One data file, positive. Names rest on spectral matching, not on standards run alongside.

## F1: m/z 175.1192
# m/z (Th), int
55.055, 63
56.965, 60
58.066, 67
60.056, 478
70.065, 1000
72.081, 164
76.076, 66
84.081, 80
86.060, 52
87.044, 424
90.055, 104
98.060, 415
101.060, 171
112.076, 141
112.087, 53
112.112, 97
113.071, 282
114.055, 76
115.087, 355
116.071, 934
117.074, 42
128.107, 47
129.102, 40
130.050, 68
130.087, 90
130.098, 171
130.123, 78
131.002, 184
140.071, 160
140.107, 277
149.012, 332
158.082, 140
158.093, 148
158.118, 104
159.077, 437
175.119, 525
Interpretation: Composition C6H15N4O2+; not identified further. Likely class: Carboxylic acids and derivatives. Elutes at 0.2 min.
Peaks:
m/z 175.119 precursor
m/z 158.093 C6H12N3O2+
m/z 130.098 C5H12N3O+
m/z 116.071 C5H10NO2+
m/z 115.087 C5H11N2O+
m/z 114.055 C5H8NO2+
m/z 113.071 C5H9N2O+
m/z 112.087 C5H10N3+
m/z 98.060 C5H8NO+
m/z 90.055 C3H8NO2+
m/z 87.044 C4H7O2+
m/z 86.060 C4H8NO+
m/z 84.081 C5H10N+
m/z 76.076 C3H10NO+
m/z 72.081 C4H10N+
m/z 70.065 C4H8N+
m/z 58.066 C3H8N+
m/z 55.055 C4H7+

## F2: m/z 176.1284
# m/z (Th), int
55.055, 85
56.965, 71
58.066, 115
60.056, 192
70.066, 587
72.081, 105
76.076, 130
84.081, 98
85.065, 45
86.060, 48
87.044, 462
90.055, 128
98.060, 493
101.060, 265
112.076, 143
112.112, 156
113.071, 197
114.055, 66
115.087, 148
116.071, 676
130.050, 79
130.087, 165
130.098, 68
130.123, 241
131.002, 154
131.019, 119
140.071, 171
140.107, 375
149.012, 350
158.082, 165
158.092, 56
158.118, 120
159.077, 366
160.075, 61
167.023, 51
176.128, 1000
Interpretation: Ion C8H18NO3+, likely [M+H]+ of C8H17NO3; structure open. Elutes at 0.3 min.
Peaks:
m/z 176.128 precursor
m/z 158.118 C8H16NO2+
m/z 140.107 C8H14NO+
m/z 130.123 C7H16NO+
m/z 130.087 C6H12NO2+
m/z 116.071 C5H10NO2+
m/z 114.055 C5H8NO2+
m/z 112.112 C7H14N+
m/z 112.076 C6H10NO+
m/z 101.060 C5H9O2+
m/z 98.060 C5H8NO+
m/z 90.055 C3H8NO2+
m/z 87.044 C4H7O2+
m/z 86.060 C4H8NO+
m/z 85.065 C5H9O+
m/z 84.081 C5H10N+
m/z 76.076 C3H10NO+
m/z 72.081 C4H10N+
m/z 70.066 C4H8N+
m/z 58.066 C3H8N+
m/z 55.055 C4H7+

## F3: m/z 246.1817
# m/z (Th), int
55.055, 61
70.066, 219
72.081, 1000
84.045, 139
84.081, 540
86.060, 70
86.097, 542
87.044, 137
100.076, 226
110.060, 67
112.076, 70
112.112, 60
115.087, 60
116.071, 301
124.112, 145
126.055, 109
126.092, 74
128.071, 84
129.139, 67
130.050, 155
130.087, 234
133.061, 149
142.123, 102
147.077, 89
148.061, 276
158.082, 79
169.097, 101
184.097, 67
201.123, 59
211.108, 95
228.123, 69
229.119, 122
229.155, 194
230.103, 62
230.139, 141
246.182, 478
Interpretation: Ion C11H24N3O3+, likely [M+H]+ of C11H23N3O3; structure open. Likely class: Carboxylic acids and derivatives. Elutes at 0.3 min.
Peaks:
m/z 246.182 precursor
m/z 229.155 C11H21N2O3+
m/z 201.123 C9H17N2O3+
m/z 169.097 C8H13N2O2+
m/z 158.082 C7H12NO3+
m/z 147.077 C5H11N2O3+
m/z 142.123 C8H16NO+
m/z 133.061 C4H9N2O3+
m/z 130.087 C6H12NO2+
m/z 130.050 C5H8NO3+
m/z 129.139 C7H17N2+
m/z 128.071 C6H10NO2+
m/z 126.092 C7H12NO+
m/z 126.055 C6H8NO2+
m/z 124.112 C8H14N+
m/z 116.071 C5H10NO2+
m/z 115.087 C5H11N2O+
m/z 112.112 C7H14N+
m/z 112.076 C6H10NO+
m/z 110.060 C6H8NO+
m/z 100.076 C5H10NO+
m/z 87.044 C4H7O2+
m/z 86.097 C5H12N+
m/z 86.060 C4H8NO+
m/z 84.081 C5H10N+
m/z 84.045 C4H6NO+
m/z 72.081 C4H10N+
m/z 70.066 C4H8N+
m/z 55.055 C4H7+
Chance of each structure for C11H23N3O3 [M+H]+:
6% Lysylvaline, CC(C)C(NC(=O)C(N)CCCCN)C(=O)O
5% Valyllysine, CC(C)C(N)C(=O)NC(CCCCN)C(=O)O
89% none of these

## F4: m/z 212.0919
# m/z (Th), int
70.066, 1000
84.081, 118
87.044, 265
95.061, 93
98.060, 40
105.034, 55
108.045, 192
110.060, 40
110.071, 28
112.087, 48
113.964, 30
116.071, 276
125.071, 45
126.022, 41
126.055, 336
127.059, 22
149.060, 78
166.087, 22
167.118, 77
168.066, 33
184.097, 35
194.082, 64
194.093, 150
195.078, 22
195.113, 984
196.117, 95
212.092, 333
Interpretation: Composition C10H14NO4+; not identified further. Elutes at 0.3 min.
Peaks:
m/z 212.092 precursor
m/z 194.082 C10H12NO3+
m/z 149.060 C9H9O2+
m/z 126.055 C6H8NO2+
m/z 116.071 C5H10NO2+
m/z 110.060 C6H8NO+
m/z 108.045 C6H6NO+
m/z 105.034 C7H5O+
m/z 98.060 C5H8NO+
m/z 87.044 C4H7O2+
m/z 84.081 C5H10N+
m/z 70.066 C4H8N+

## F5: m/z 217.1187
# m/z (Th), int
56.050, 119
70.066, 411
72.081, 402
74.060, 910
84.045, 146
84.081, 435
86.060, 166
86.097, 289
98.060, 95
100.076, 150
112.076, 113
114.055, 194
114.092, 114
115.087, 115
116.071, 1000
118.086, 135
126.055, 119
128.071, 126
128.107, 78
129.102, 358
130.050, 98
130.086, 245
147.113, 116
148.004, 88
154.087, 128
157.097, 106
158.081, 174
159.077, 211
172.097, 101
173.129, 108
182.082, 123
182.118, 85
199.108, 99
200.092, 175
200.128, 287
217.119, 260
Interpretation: Ion C9H17N2O4+, likely [M+H]+ of C9H16N2O4; structure open. Likely class: Carboxylic acids and derivatives. Elutes at 0.3 min.
Peaks:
m/z 217.119 precursor
m/z 200.092 C9H14NO4+
m/z 199.108 C9H15N2O3+
m/z 182.082 C9H12NO3+
m/z 173.129 C8H17N2O2+
m/z 172.097 C8H14NO3+
m/z 159.077 C6H11N2O3+
m/z 158.081 C7H12NO3+
m/z 157.097 C7H13N2O2+
m/z 154.087 C8H12NO2+
m/z 147.113 C6H15N2O2+
m/z 130.086 C6H12NO2+
m/z 130.050 C5H8NO3+
m/z 129.102 C6H13N2O+
m/z 128.107 C7H14NO+
m/z 128.071 C6H10NO2+
m/z 126.055 C6H8NO2+
m/z 118.086 C5H12NO2+
m/z 116.071 C5H10NO2+
m/z 115.087 C5H11N2O+
m/z 114.092 C6H12NO+
m/z 114.055 C5H8NO2+
m/z 112.076 C6H10NO+
m/z 100.076 C5H10NO+
m/z 98.060 C5H8NO+
m/z 86.097 C5H12N+
m/z 86.060 C4H8NO+
m/z 84.081 C5H10N+
m/z 84.045 C4H6NO+
m/z 74.060 C3H8NO+
m/z 72.081 C4H10N+
m/z 70.066 C4H8N+
m/z 56.050 C3H6N+
Chance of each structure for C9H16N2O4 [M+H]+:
45% H-thr-pro-oh, CC(O)C(N)C(=O)N1CCCC1C(=O)O
55% none of these

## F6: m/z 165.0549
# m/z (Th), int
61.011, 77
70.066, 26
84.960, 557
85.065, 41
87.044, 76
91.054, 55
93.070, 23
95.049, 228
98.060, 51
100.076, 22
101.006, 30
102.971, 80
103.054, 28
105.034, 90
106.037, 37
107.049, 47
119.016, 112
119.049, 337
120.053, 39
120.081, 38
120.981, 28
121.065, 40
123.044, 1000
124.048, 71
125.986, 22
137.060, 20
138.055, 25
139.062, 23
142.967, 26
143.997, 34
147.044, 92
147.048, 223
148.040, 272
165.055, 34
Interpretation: Composition C9H9O3+; not identified further. Elutes at 0.4 min.
Peaks:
m/z 165.055 precursor
m/z 147.044 C9H7O2+
m/z 123.044 C7H7O2+
m/z 119.049 C8H7O+
m/z 107.049 C7H7O+
m/z 105.034 C7H5O+
m/z 95.049 C6H7O+
m/z 91.054 C7H7+

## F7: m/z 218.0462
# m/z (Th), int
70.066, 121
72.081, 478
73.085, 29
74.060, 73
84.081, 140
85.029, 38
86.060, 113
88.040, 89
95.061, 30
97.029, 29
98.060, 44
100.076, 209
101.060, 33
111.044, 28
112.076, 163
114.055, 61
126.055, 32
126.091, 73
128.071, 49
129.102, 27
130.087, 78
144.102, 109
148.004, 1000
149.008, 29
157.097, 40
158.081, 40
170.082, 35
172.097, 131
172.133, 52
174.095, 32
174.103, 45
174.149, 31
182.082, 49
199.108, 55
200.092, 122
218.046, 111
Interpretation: Ion C6H13NNaO4S+, likely [M+Na]+ of C6H13NO4S; structure open. Another ion of the same compound would help confirm this. Elutes at 0.4 min.
Peaks:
m/z 218.046 precursor
m/z 148.004 C2H7NNaO3S+
m/z 130.087 C6H12NO2+
m/z 128.071 C6H10NO2+
m/z 114.055 C5H8NO2+
m/z 112.076 C6H10NO+
m/z 100.076 C5H10NO+
m/z 98.060 C5H8NO+
m/z 88.040 C3H6NO2+
m/z 86.060 C4H8NO+
m/z 84.081 C5H10N+
m/z 74.060 C3H8NO+
m/z 72.081 C4H10N+
m/z 70.066 C4H8N+

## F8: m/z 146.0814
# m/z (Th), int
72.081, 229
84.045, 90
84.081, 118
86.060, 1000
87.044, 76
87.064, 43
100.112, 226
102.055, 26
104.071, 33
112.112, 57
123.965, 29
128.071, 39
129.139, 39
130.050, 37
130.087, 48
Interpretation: Level 3: C6H11NO3 | [M+H]+ | 4-acetamidobutanoate or isomer | CC(=O)NCCCC(=O)O. (Organic acids and derivatives > Carboxylic acids and derivatives). Elutes at 0.4 min.
Peaks:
m/z 104.071 C4H10NO2+
m/z 87.044 C4H7O2+
m/z 86.060 C4H8NO+
m/z 84.081 C5H10N+

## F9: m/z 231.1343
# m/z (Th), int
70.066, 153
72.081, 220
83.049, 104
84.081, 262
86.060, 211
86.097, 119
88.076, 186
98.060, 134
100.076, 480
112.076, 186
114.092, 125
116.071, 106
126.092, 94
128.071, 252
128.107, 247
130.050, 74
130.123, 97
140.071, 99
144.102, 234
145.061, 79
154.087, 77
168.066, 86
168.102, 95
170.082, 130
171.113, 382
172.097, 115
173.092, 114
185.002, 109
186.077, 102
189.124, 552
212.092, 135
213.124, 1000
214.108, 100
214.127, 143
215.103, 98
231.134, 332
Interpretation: Composition C10H19N2O4+; not identified further. Elutes at 0.4 min.
Peaks:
m/z 231.134 precursor
m/z 215.103 C9H15N2O4+
m/z 214.108 C10H16NO4+
m/z 213.124 C10H17N2O3+
m/z 189.124 C8H17N2O3+
m/z 186.077 C8H12NO4+
m/z 173.092 C7H13N2O3+
m/z 172.097 C8H14NO3+
m/z 171.113 C8H15N2O2+
m/z 170.082 C8H12NO3+
m/z 168.102 C9H14NO2+
m/z 168.066 C8H10NO3+
m/z 154.087 C8H12NO2+
m/z 145.061 C5H9N2O3+
m/z 144.102 C7H14NO2+
m/z 140.071 C7H10NO2+
m/z 130.123 C7H16NO+
m/z 130.050 C5H8NO3+
m/z 128.107 C7H14NO+
m/z 128.071 C6H10NO2+
m/z 126.092 C7H12NO+
m/z 116.071 C5H10NO2+
m/z 114.092 C6H12NO+
m/z 112.076 C6H10NO+
m/z 100.076 C5H10NO+
m/z 98.060 C5H8NO+
m/z 88.076 C4H10NO+
m/z 86.097 C5H12N+
m/z 86.060 C4H8NO+
m/z 84.081 C5H10N+
m/z 83.049 C5H7O+
m/z 72.081 C4H10N+
m/z 70.066 C4H8N+

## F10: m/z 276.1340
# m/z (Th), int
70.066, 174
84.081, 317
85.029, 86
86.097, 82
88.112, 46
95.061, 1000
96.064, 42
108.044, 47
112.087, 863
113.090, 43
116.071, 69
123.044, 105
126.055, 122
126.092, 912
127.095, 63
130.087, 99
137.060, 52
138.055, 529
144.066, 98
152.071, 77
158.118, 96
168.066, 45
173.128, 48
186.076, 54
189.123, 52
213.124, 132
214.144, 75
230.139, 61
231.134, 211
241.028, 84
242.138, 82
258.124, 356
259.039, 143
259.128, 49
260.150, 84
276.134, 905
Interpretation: Ion C14H18N3O3+, likely [M+H]+ of C14H17N3O3; structure open. Elutes at 0.5 min.
Peaks:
m/z 276.134 precursor
m/z 258.124 C14H16N3O2+
m/z 168.066 C8H10NO3+
m/z 152.071 C8H10NO2+
m/z 144.066 C6H10NO3+
m/z 138.055 C7H8NO2+
m/z 137.060 C8H9O2+
m/z 130.087 C6H12NO2+
m/z 126.092 C7H12NO+
m/z 126.055 C6H8NO2+
m/z 123.044 C7H7O2+
m/z 116.071 C5H10NO2+
m/z 112.087 C5H10N3+
m/z 108.044 C6H6NO+
m/z 95.061 C5H7N2+
m/z 86.097 C5H12N+
m/z 85.029 C4H5O2+
m/z 84.081 C5H10N+
m/z 70.066 C4H8N+
Chance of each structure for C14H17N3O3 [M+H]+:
15% O=C(CCc1ccc(O)c(O)c1)NCCc1cnc[nH]1 (in silico)
85% none of these

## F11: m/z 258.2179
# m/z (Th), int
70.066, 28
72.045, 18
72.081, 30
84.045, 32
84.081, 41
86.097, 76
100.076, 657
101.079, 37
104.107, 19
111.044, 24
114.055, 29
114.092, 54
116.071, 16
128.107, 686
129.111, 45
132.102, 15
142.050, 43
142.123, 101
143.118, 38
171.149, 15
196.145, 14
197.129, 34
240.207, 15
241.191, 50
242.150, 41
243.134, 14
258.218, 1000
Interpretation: Ion C13H28N3O2+, likely [M+H]+ of C13H27N3O2; structure open. Elutes at 0.5 min.
Peaks:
m/z 258.218 precursor
m/z 241.191 C13H25N2O2+
m/z 143.118 C7H15N2O+
m/z 142.123 C8H16NO+
m/z 128.107 C7H14NO+
m/z 114.092 C6H12NO+
m/z 114.055 C5H8NO2+
m/z 100.076 C5H10NO+
m/z 86.097 C5H12N+
m/z 84.081 C5H10N+
m/z 84.045 C4H6NO+
m/z 72.081 C4H10N+
m/z 70.066 C4H8N+
Chance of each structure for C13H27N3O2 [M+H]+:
12% CCCC(=O)NCCCCNCCCNC(C)=O (in silico)
5% CCCC(=O)NCCCNCCCCNC(C)=O (in silico)
83% none of these

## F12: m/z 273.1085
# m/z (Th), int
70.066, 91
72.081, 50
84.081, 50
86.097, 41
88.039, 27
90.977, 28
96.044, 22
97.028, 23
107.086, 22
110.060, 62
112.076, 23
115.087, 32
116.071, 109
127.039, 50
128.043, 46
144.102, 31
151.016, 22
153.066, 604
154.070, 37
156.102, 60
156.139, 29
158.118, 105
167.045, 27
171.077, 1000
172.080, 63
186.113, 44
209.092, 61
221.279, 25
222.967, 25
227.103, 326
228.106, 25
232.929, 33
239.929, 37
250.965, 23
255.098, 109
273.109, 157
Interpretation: Ion C11H17N2O6+, likely [M+H]+ of C11H16N2O6; structure open. Elutes at 0.7 min.
Peaks:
m/z 273.109 precursor
m/z 255.098 C11H15N2O5+
m/z 227.103 C10H15N2O4+
m/z 209.092 C10H13N2O3+
m/z 186.113 C9H16NO3+
m/z 171.077 C7H11N2O3+
m/z 158.118 C8H16NO2+
m/z 156.102 C8H14NO2+
m/z 153.066 C7H9N2O2+
m/z 127.039 C6H7O3+
m/z 116.071 C5H10NO2+
m/z 110.060 C6H8NO+
m/z 86.097 C5H12N+
m/z 84.081 C5H10N+
m/z 72.081 C4H10N+
m/z 70.066 C4H8N+

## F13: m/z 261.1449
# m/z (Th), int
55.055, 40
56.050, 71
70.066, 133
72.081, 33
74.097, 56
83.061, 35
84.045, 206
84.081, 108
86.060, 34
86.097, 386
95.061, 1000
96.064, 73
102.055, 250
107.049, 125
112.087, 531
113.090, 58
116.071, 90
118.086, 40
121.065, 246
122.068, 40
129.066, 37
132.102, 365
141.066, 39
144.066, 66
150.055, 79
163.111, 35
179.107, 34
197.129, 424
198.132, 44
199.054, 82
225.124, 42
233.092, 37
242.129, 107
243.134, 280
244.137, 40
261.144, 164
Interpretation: Ion C11H21N2O5+, likely [M+H]+ of C11H20N2O5; structure open. Likely class: Carboxylic acids and derivatives. Elutes at 0.7 min.
Peaks:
m/z 261.144 precursor
m/z 243.134 C11H19N2O4+
m/z 225.124 C11H17N2O3+
m/z 197.129 C10H17N2O2+
m/z 150.055 C8H8NO2+
m/z 144.066 C6H10NO3+
m/z 132.102 C6H14NO2+
m/z 121.065 C8H9O+
m/z 116.071 C5H10NO2+
m/z 107.049 C7H7O+
m/z 102.055 C4H8NO2+
m/z 95.061 C5H7N2+
m/z 86.097 C5H12N+
m/z 84.081 C5H10N+
m/z 84.045 C4H6NO+
m/z 74.097 C4H12N+
m/z 70.066 C4H8N+
m/z 56.050 C3H6N+
m/z 55.055 C4H7+
Chance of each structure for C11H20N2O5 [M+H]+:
11% Glu-Leu, CC(C)CC(NC(=O)C(N)CCC(=O)O)C(=O)O
89% none of these

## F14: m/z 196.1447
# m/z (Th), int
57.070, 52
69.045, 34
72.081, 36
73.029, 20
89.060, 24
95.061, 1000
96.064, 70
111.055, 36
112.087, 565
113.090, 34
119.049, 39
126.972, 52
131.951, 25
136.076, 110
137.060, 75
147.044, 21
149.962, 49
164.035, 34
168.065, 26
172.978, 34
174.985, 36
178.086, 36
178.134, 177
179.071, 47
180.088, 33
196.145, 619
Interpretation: Ion C10H18N3O+, likely [M+H]+ of C10H17N3O; structure open. Likely class: Fatty Acyls. Elutes at 0.7 min.
Peaks:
m/z 196.145 precursor
m/z 178.134 C10H16N3+
m/z 136.076 C8H10NO+
m/z 112.087 C5H10N3+
m/z 95.061 C5H7N2+
m/z 57.070 C4H9+

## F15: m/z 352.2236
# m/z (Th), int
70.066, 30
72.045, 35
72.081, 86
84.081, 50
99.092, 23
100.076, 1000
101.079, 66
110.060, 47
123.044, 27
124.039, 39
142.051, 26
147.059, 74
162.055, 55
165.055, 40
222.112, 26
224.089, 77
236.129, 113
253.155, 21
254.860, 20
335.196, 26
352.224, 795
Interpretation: Ion C18H30N3O4+, likely [M+H]+ of C18H29N3O4; structure open. Likely class: Phenols. Elutes at 0.7 min.
Peaks:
m/z 352.224 precursor
m/z 236.129 C13H18NO3+
m/z 162.055 C9H8NO2+
m/z 110.060 C6H8NO+
m/z 100.076 C5H10NO+
m/z 84.081 C5H10N+
m/z 72.081 C4H10N+
Chance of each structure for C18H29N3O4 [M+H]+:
19% CC(=O)NCCCNCCCCNC(=O)CCc1ccc(O)c(O)c1 (in silico)
81% none of these

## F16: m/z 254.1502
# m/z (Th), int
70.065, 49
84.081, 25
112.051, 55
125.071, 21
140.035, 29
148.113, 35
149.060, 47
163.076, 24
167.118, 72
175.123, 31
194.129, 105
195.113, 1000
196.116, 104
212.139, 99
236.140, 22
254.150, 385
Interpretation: Ion C12H20N3O3+, likely [M+H]+ of C12H19N3O3; structure open. Likely class: Carboxylic acids and derivatives. Elutes at 0.7 min.
Peaks:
m/z 254.150 precursor
m/z 212.139 C10H18N3O2+
m/z 195.113 C10H15N2O2+
m/z 194.129 C10H16N3O+
m/z 167.118 C9H15N2O+
m/z 149.060 C9H9O2+
m/z 112.051 C4H6N3O+
m/z 70.065 C4H8N+
Chance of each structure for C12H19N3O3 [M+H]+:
22% CC(=O)NCCCC1NC(=O)C2CCCN2C1=O (in silico)
78% none of these

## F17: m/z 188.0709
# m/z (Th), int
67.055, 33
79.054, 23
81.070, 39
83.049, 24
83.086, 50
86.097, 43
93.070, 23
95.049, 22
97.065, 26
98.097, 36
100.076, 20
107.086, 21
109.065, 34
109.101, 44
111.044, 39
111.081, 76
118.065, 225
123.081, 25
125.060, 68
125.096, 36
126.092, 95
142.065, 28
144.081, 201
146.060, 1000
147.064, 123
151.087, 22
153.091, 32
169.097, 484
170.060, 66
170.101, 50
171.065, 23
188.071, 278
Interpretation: Composition C11H10NO2+; not identified further. May be an in-source fragment. Elutes at 1.0 min.
Peaks:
m/z 188.071 precursor
m/z 170.060 C11H8NO+
m/z 146.060 C9H8NO+
m/z 144.081 C10H10N+
m/z 118.065 C8H8N+

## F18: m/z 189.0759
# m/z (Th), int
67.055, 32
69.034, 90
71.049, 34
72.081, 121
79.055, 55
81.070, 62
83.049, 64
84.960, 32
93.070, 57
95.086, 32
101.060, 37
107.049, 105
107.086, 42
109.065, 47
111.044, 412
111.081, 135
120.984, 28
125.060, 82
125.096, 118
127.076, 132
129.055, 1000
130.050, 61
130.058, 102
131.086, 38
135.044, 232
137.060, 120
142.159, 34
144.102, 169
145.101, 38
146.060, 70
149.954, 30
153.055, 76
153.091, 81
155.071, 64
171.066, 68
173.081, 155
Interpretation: Composition C8H13O5+; not identified further. Elutes at 1.1 min.
Peaks:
m/z 171.066 C8H11O4+
m/z 153.055 C8H9O3+
m/z 135.044 C8H7O2+
m/z 129.055 C6H9O3+
m/z 127.076 C7H11O2+
m/z 125.060 C7H9O2+
m/z 111.081 C7H11O+
m/z 111.044 C6H7O2+
m/z 109.065 C7H9O+
m/z 107.049 C7H7O+
m/z 93.070 C7H9+
m/z 83.049 C5H7O+
m/z 81.070 C6H9+
m/z 79.055 C6H7+
m/z 69.034 C4H5O+

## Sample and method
Organism: Mus musculus
Acquired on: Q Exactive
Study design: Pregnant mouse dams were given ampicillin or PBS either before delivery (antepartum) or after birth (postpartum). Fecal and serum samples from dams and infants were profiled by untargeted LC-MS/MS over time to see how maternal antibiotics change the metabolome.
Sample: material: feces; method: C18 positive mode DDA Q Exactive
Dataset: Maternal Infant Mouse Antibiotics
Keywords: antibiotics, milk
Accession: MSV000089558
